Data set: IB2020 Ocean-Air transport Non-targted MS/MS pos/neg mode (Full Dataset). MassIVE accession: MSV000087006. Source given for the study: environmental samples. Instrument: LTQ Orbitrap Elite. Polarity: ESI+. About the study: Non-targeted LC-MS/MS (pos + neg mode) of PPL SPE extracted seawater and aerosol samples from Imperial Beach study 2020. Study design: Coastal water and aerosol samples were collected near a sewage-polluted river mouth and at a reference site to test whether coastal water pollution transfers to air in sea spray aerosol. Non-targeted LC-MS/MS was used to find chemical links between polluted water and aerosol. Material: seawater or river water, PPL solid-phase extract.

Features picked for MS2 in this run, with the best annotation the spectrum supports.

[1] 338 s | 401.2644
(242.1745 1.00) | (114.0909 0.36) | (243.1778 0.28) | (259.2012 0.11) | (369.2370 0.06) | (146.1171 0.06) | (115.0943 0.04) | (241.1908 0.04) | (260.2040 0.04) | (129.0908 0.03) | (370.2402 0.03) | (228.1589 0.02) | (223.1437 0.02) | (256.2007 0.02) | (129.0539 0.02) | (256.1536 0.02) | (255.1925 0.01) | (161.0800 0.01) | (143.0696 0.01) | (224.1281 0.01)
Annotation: Likely formula C20H36N2O6 ([M+H]+, ion C20H37N2O6+). Class: Fatty Acyls. (p = 0.99).
Candidates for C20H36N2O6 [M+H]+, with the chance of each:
  14% COC(=O)CCCCCNC(=O)CCCCCNC(=O)CCCCC(=O)OC (in silico)
  86% other
Annotated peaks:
  369.2370 C19H33N2O5+ loss of CH4O
  259.2012 C13H27N2O3+
  242.1745 C13H24NO3+
  241.1908 C13H25N2O2+
  146.1171 C7H16NO2+
  114.0909 C6H12NO+

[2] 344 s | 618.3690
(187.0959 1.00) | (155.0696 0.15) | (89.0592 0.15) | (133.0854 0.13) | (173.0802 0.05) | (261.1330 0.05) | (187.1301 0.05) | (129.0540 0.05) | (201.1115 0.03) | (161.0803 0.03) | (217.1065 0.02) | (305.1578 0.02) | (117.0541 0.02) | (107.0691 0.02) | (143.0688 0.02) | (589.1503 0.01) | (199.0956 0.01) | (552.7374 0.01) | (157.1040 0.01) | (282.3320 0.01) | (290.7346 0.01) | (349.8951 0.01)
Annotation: Likely formula C27H52O14 ([M+NH4]+, ion C27H56NO14+). (p = 0.98).
Candidates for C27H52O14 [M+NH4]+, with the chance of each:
  9% COC(=O)CCCCC(=O)OCCOCCOCCOCCOCCOCCOCCOCCOCCOCCO (in silico)
  8% COCCOCCOCCOCCOCCOCCOCCOCCOCCOCCOC(=O)CCCCC(=O)O
  83% other
Annotated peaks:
  261.1330 C12H21O6+
  187.0959 C9H15O4+
  173.0802 C8H13O4+
  155.0696 C8H11O3+
  133.0854 C6H13O3+
  129.0540 C6H9O3+
  89.0592 C4H9O2+

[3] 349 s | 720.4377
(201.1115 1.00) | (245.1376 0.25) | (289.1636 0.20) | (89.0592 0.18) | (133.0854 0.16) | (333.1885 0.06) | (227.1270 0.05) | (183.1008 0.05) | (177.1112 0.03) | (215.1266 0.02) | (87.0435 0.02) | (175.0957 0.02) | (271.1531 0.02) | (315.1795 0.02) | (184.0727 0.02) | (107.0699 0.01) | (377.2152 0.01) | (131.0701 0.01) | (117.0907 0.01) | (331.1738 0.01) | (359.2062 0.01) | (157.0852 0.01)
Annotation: Likely formula C32H62O16 ([M+NH4]+, ion C32H66NO16+). (p = 0.91).
Candidates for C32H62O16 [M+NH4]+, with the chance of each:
  8% O=C(CCCCCCC(=O)OCCOCCOCCOCCOCCOCCO)OCCOCCOCCOCCOCCOCCO (in silico)
  8% O=C(O)CCCCCCC(=O)OCCOCCOCCOCCOCCOCCOCCOCCOCCOCCOCCOCCO (in silico)
  84% other
Annotated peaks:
  333.1885 C16H29O7+
  289.1636 C14H25O6+
  245.1376 C12H21O5+
  227.1270 C12H19O4+
  201.1115 C10H17O4+
  183.1008 C10H15O3+
  133.0854 C6H13O3+
  89.0592 C4H9O2+

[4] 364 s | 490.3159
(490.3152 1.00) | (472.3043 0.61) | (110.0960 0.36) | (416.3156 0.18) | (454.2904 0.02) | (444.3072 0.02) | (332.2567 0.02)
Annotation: The ion is C28H44NO6+. (p = 1.00).
Candidates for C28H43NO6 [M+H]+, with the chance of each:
  14% Borrelidin, CC1CC(C)CC(C)C(O)C(C#N)=CC=CCC(C2CCCC2C(=O)O)OC(=O)CC(O)C(C)C1
  86% other
Annotated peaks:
  490.3152 C28H44NO6+ (precursor)
  472.3043 C28H42NO5+ loss of H2O
  416.3156 C26H42NO3+ loss of C2H2O3
  110.0960 C7H12N+

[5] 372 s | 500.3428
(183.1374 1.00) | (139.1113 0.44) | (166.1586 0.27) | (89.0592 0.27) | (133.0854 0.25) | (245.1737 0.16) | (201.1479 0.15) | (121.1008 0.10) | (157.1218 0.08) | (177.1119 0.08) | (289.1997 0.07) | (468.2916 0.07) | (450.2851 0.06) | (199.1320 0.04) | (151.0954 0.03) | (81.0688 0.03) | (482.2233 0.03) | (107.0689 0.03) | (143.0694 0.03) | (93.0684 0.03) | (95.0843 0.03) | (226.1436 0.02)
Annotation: The ion is C23H50NO10+. (p = 0.99).
Annotated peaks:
  245.1737 C13H25O4+
  201.1479 C11H21O3+
  183.1374 C11H19O2+
  177.1119 C8H17O4+
  166.1586 C11H20N+
  157.1218 C9H17O2+
  139.1113 C9H15O+
  133.0854 C6H13O3+
  121.1008 C9H13+
  89.0592 C4H9O2+

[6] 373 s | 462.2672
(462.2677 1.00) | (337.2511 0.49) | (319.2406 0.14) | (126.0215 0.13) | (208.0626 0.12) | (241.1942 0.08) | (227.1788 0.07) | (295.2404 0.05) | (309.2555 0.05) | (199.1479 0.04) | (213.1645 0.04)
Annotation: Tentative composition C26H40NO4S+. (p = 0.68).
Annotated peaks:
  462.2677 C26H40NO4S+ (precursor)
  337.2511 C24H33O+
  319.2406 C24H31+
  309.2555 C23H33+
  295.2404 C22H31+
  241.1942 C18H25+
  227.1788 C17H23+
  208.0626 C7H14NO4S+
  199.1479 C15H19+
  126.0215 C2H8NO3S+

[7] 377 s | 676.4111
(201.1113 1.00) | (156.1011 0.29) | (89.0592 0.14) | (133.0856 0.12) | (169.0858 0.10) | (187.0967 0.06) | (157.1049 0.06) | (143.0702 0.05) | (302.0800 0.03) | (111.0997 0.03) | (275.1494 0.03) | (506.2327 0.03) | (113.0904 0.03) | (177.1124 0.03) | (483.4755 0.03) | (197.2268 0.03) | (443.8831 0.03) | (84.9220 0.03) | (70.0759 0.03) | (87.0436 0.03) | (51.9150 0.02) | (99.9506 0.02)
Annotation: The ion is C30H62NO15+. (p = 0.99).
Annotated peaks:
  201.1113 C10H17O4+
  169.0858 C9H13O3+
  156.1011 C8H14NO2+
  143.0702 C7H11O3+
  133.0856 C6H13O3+
  89.0592 C4H9O2+

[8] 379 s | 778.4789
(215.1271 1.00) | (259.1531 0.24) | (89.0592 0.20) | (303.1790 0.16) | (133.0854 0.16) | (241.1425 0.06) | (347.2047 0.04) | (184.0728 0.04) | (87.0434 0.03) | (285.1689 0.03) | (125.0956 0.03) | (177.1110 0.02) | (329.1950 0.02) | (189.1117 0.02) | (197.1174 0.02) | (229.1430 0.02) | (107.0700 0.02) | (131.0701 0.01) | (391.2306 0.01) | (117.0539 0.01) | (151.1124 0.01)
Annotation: Likely formula C35H68O17 ([M+NH4]+, ion C35H72NO17+). (p = 0.99).
Candidates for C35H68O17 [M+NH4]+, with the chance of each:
  22% O=C(O)CCCCCCCC(=O)OCCOCCOCCOCCOCCOCCOCCOCCOCCOCCOCCOCCOCCO (in silico)
  78% other
Annotated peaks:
  347.2047 C17H31O7+
  303.1790 C15H27O6+
  259.1531 C13H23O5+
  241.1425 C13H21O4+
  215.1271 C11H19O4+
  133.0854 C6H13O3+
  89.0592 C4H9O2+

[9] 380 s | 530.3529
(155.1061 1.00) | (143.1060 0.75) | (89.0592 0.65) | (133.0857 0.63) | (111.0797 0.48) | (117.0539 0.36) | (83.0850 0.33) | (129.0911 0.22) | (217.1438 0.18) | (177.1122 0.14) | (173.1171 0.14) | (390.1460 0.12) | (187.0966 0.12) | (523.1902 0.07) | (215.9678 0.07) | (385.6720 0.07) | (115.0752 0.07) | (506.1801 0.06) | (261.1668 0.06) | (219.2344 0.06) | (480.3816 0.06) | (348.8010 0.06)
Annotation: Likely formula C24H48O11 ([M+NH4]+, ion C24H52NO11+). (p = 0.93).
Annotated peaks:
  187.0966 C9H15O4+
  177.1122 C8H17O4+
  173.1171 C9H17O3+
  155.1061 C9H15O2+
  143.1060 C8H15O2+
  133.0857 C6H13O3+
  129.0911 C7H13O2+
  117.0539 C5H9O3+
  115.0752 C6H11O2+
  111.0797 C7H11O+
  89.0592 C4H9O2+
  83.0850 C6H11+

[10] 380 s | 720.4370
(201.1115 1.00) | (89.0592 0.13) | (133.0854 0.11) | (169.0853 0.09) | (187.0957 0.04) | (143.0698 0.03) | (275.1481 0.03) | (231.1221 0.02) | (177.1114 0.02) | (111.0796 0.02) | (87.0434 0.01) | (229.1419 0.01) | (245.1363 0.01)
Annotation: Likely formula C32H62O16 ([M+NH4]+, ion C32H66NO16+). (p = 0.96).
Candidates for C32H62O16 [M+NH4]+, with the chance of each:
  14% COC(=O)CCCCCC(=O)OCCOCCOCCOCCOCCOCCOCCOCCOCCOCCOCCOCCO (in silico)
  4% O=C(O)CCCCCCC(=O)OCCOCCOCCOCCOCCOCCOCCOCCOCCOCCOCCOCCO (in silico)
  82% other
Annotated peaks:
  201.1115 C10H17O4+
  169.0853 C9H13O3+
  133.0854 C6H13O3+
  89.0592 C4H9O2+

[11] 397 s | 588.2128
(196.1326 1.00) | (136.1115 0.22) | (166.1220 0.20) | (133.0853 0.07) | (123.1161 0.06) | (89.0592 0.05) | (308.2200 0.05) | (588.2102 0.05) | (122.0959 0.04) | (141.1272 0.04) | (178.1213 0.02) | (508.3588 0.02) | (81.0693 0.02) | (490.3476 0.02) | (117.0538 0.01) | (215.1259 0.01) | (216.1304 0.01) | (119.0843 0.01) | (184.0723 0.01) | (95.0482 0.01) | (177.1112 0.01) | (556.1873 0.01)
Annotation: The ion is best explained as C22H38NO17+.
Annotated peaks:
  588.2102 C22H38NO17+ (precursor)
  308.2200 C18H30NO3+
  196.1326 C11H18NO2+
  166.1220 C10H16NO+
  136.1115 C9H14N+
  133.0853 C6H13O3+
  123.1161 C9H15+
  122.0959 C8H12N+
  89.0592 C4H9O2+

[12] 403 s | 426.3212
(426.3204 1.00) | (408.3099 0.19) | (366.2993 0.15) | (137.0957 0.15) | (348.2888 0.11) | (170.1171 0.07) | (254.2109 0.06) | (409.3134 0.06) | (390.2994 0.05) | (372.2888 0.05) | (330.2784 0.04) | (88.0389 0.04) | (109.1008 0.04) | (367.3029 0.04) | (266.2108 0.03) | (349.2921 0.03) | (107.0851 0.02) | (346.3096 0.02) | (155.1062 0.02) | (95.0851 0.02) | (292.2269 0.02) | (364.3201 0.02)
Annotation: Likely formula C24H43NO5 ([M+H]+, ion C24H44NO5+). (p = 0.75).
Annotated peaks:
  426.3204 C24H44NO5+ (precursor)
  408.3099 C24H42NO4+ loss of H2O
  390.2994 C24H40NO3+ loss of 2 H2O
  372.2888 C24H38NO2+ loss of 3 H2O
  366.2993 C22H40NO3+ loss of C2H4O2
  364.3201 C23H42NO2+ loss of CH2O3
  348.2888 C22H38NO2+ loss of C2H6O3
  346.3096 C23H40NO+ loss of CH4O4
  330.2784 C22H36NO+ loss of C2H8O4
  292.2269 C18H30NO2+
  266.2108 C16H28NO2+
  254.2109 C15H28NO2+
  170.1171 C9H16NO2+
  155.1062 C9H15O2+
  137.0957 C9H13O+
  109.1008 C8H13+
  107.0851 C8H11+
  95.0851 C7H11+
  88.0389 C3H6NO2+

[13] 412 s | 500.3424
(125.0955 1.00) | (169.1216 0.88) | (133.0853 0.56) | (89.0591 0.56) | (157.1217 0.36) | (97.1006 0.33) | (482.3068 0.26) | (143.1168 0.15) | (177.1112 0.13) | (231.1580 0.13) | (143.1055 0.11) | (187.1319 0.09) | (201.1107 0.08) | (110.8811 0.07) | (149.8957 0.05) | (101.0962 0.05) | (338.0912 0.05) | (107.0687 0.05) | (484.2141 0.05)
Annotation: Likely formula C23H46O10 ([M+NH4]+, ion C23H50NO10+). Class: Fatty Acyls. (p = 0.96).
Candidates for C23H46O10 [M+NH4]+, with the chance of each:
  15% COC(=O)CCCCCCCOCCOCCOCCOCCOCCOCCOCCO (in silico)
  85% other
Annotated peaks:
  231.1580 C12H23O4+
  201.1107 C10H17O4+
  187.1319 C10H19O3+
  177.1112 C8H17O4+
  169.1216 C10H17O2+
  157.1217 C9H17O2+
  143.1055 C8H15O2+
  133.0853 C6H13O3+
  125.0955 C8H13O+
  101.0962 C6H13O+
  97.1006 C7H13+
  89.0591 C4H9O2+

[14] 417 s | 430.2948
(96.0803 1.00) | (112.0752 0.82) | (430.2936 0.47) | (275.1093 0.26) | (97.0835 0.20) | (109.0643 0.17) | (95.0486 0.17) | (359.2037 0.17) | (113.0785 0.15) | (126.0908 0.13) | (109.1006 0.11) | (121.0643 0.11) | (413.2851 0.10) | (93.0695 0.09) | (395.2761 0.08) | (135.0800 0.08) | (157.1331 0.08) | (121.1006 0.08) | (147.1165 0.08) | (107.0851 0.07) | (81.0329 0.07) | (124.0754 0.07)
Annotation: The ion is C26H40NO4+. (p = 1.00).
Annotated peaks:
  430.2936 C26H40NO4+ (precursor)
  147.1165 C11H15+
  135.0800 C9H11O+
  126.0908 C7H12NO+
  124.0754 C7H10NO+
  121.1006 C9H13+
  121.0643 C8H9O+
  112.0752 C6H10NO+
  109.1006 C8H13+
  109.0643 C7H9O+
  107.0851 C8H11+
  96.0803 C6H10N+
  95.0486 C6H7O+
  93.0695 C7H9+
  81.0329 C5H5O+

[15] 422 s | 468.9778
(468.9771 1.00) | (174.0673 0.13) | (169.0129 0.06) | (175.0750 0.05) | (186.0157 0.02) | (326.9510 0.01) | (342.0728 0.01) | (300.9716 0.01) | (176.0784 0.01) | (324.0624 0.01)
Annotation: No confident match or formula.

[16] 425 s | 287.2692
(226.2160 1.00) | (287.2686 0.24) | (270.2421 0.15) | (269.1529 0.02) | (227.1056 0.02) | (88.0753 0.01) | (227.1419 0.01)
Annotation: Likely formula C16H34N2O2 ([M+H]+, ion C16H35N2O2+). (p = 0.99).
Candidates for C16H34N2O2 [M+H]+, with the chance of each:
  46% N-[2-(2-hydroxyethylamino)ethyl]dodecanamide, CCCCCCCCCCCC(=O)NCCNCCO
  54% other
Annotated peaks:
  287.2686 C16H35N2O2+ (precursor)
  270.2421 C16H32NO2+ loss of NH3
  226.2160 C14H28NO+ loss of C2H7NO

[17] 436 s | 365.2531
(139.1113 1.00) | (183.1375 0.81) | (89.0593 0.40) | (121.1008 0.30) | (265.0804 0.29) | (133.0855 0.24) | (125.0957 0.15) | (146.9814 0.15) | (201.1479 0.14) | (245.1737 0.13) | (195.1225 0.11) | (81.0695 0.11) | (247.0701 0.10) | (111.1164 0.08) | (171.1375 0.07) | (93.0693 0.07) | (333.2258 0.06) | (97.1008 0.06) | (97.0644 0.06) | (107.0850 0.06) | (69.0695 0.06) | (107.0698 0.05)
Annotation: Likely formula C18H36O7 ([M+H]+, ion C18H37O7+). (p = 0.99).
Annotated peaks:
  333.2258 C17H33O6+ loss of CH4O
  245.1737 C13H25O4+
  201.1479 C11H21O3+
  195.1225 C8H19O5+
  183.1375 C11H19O2+
  171.1375 C10H19O2+
  139.1113 C9H15O+
  133.0855 C6H13O3+
  125.0957 C8H13O+
  121.1008 C9H13+
  111.1164 C8H15+
  107.0850 C8H11+
  107.0698 C4H11O3+
  97.1008 C7H13+
  97.0644 C6H9O+
  93.0693 C7H9+
  89.0593 C4H9O2+
  81.0695 C6H9+
  69.0695 C5H9+

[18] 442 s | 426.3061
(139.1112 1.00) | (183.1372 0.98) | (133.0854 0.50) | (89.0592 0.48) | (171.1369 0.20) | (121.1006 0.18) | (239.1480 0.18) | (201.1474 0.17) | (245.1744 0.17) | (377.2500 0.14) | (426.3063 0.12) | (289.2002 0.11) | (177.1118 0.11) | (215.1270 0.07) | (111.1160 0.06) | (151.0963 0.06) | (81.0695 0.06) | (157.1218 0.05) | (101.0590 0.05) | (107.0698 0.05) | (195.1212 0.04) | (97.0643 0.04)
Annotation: Likely formula C20H40O8 ([M+NH4]+, ion C20H44NO8+). (p = 0.99).
Candidates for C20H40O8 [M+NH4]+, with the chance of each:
  13% COC(=O)CCCCCCCCOCCOCCOCCOCCOCCO (in silico)
  87% other
Annotated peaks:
  426.3063 C20H44NO8+ (precursor)
  239.1480 C10H23O6+
  215.1270 C11H19O4+
  201.1474 C11H21O3+
  195.1212 C8H19O5+
  183.1372 C11H19O2+
  177.1118 C8H17O4+
  171.1369 C10H19O2+
  157.1218 C9H17O2+
  151.0963 C6H15O4+
  139.1112 C9H15O+
  133.0854 C6H13O3+
  121.1006 C9H13+
  111.1160 C8H15+
  107.0698 C4H11O3+
  101.0590 C5H9O2+
  97.0643 C6H9O+
  89.0592 C4H9O2+
  81.0695 C6H9+

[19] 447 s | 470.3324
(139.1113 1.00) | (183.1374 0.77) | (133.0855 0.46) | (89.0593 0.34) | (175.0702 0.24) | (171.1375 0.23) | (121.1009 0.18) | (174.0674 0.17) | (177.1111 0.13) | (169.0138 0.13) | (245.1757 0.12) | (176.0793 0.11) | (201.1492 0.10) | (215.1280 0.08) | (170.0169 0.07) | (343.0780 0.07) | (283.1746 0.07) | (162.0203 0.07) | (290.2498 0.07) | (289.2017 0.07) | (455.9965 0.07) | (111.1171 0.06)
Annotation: Likely formula C22H44O9 ([M+NH4]+, ion C22H48NO9+). Class: Fatty Acyls. (p = 0.94).
Annotated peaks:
  283.1746 C12H27O7+
  245.1757 C16H23NO+•
  183.1374 C11H19O2+
  177.1111 C8H17O4+
  174.0674 C11H10O2+•
  171.1375 C10H19O2+
  139.1113 C9H15O+
  133.0855 C6H13O3+
  121.1009 C9H13+
  111.1171 C8H15+
  89.0593 C4H9O2+

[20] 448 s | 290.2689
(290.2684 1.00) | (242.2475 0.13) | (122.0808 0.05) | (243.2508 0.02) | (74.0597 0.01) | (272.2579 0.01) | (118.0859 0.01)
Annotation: Likely formula C16H35NO3 ([M+H]+, ion C16H36NO3+). Class: Organonitrogen compounds. (p = 0.79).
Candidates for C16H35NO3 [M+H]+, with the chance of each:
  46% N,N-bis(2-hydroxyethyl)dodecan-1-amine oxide, CCCCCCCCCCCC[N+]([O-])(CCO)CCO
  54% other
Annotated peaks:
  290.2684 C16H36NO3+ (precursor)
  272.2579 C16H34NO2+ loss of H2O
  242.2475 C15H32NO+ loss of CH4O2
  122.0808 C4H12NO3+
  118.0859 C5H12NO2+
  74.0597 C3H8NO+

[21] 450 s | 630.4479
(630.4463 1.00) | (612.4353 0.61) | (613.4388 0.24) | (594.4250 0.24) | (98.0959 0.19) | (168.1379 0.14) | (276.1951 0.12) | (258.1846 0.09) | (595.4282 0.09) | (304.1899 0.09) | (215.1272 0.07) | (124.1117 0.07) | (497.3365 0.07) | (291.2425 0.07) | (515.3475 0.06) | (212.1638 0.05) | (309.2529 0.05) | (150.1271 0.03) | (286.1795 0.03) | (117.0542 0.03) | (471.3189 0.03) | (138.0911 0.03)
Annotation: The ion is C36H60N3O6+. (p = 0.93).
Annotated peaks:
  630.4463 C36H60N3O6+ (precursor)
  612.4353 C36H58N3O5+ loss of H2O
  594.4250 C36H56N3O4+ loss of 2 H2O
  515.3475 C30H47N2O5+
  497.3365 C30H45N2O4+
  471.3189 C28H43N2O4+
  309.2529 C18H33N2O2+
  304.1899 C18H26NO3+
  291.2425 C18H31N2O+
  286.1795 C18H24NO2+
  276.1951 C17H26NO2+
  258.1846 C17H24NO+
  215.1272 C11H19O4+
  212.1638 C12H22NO2+
  168.1379 C10H18NO+
  150.1271 C10H16N+
  138.0911 C8H12NO+
  124.1117 C8H14N+
  117.0542 C5H9O3+
  98.0959 C6H12N+

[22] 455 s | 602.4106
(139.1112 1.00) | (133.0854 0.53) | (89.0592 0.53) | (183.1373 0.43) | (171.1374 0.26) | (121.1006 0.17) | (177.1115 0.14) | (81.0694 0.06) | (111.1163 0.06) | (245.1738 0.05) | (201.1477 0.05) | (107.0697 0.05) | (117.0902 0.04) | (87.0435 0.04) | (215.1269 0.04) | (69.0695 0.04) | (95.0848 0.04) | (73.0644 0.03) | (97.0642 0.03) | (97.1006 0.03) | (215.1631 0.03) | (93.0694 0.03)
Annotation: Likely formula C28H56O12 ([M+NH4]+, ion C28H60NO12+). Class: Fatty Acyls. (p = 0.99).
Annotated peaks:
  245.1738 C13H25O4+
  215.1269 C11H19O4+
  201.1477 C11H21O3+
  183.1373 C11H19O2+
  177.1115 C8H17O4+
  171.1374 C10H19O2+
  139.1112 C9H15O+
  133.0854 C6H13O3+
  121.1006 C9H13+
  117.0902 C6H13O2+
  111.1163 C8H15+
  107.0697 C4H11O3+
  89.0592 C4H9O2+
  87.0435 C4H7O2+
  81.0694 C6H9+

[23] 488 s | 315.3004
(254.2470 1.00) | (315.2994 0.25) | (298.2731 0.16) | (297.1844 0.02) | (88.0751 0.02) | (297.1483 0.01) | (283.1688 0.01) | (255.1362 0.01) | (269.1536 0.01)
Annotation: Likely formula C18H38N2O2 ([M+H]+, ion C18H39N2O2+). (p = 0.99).
Candidates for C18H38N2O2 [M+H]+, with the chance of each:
  18% N-[2-(2-hydroxyethylamino)ethyl]tetradecanamide, CCCCCCCCCCCCCC(=O)NCCNCCO
  82% other
Annotated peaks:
  315.2994 C18H39N2O2+ (precursor)
  298.2731 C18H36NO2+ loss of NH3
  254.2470 C16H32NO+ loss of C2H7NO

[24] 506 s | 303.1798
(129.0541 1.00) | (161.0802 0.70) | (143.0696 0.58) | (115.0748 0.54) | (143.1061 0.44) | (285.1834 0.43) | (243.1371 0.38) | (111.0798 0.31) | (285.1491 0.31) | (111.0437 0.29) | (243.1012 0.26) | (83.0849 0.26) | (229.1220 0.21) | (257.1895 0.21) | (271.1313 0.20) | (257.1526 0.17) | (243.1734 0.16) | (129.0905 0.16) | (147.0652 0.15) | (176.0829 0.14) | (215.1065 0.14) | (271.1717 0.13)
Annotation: Likely formula C15H26O6 ([M+H]+, ion C15H27O6+). (p = 0.99).
Annotated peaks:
  215.1065 C14H15O2+ loss of CH12O4
  161.0802 C7H13O4+
  147.0652 C6H11O4+
  143.1061 C8H15O2+
  143.0696 C7H11O3+
  129.0905 C7H13O2+
  129.0541 C6H9O3+
  115.0748 C6H11O2+
  111.0798 C7H11O+
  111.0437 C6H7O2+
  83.0849 C6H11+

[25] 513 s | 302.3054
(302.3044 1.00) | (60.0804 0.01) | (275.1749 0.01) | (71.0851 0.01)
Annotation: The ion is C18H40NO2+. (p = 1.00).
Annotated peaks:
  302.3044 C18H40NO2+ (precursor)
  71.0851 C5H11+
